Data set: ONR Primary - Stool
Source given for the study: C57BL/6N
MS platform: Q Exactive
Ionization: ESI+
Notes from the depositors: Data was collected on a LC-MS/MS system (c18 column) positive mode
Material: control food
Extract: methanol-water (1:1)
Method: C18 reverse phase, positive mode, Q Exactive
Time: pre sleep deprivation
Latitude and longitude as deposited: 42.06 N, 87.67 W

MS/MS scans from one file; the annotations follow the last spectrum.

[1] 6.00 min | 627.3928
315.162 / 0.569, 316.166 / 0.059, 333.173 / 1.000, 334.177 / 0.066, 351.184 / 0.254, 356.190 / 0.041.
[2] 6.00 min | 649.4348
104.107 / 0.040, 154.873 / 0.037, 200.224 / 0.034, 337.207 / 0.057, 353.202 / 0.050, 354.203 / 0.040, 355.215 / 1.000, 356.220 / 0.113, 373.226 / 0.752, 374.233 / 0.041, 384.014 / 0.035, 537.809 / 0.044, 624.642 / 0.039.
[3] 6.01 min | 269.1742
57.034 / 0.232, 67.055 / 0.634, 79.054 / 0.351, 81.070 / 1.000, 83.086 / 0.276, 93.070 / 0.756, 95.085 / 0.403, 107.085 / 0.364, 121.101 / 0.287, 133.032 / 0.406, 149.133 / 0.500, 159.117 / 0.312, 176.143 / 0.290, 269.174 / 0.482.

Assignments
1 (627.3928): No annotation.
2 (649.4348): Not annotated.
3 (269.1742): Composition C15H25O4+; not identified further.
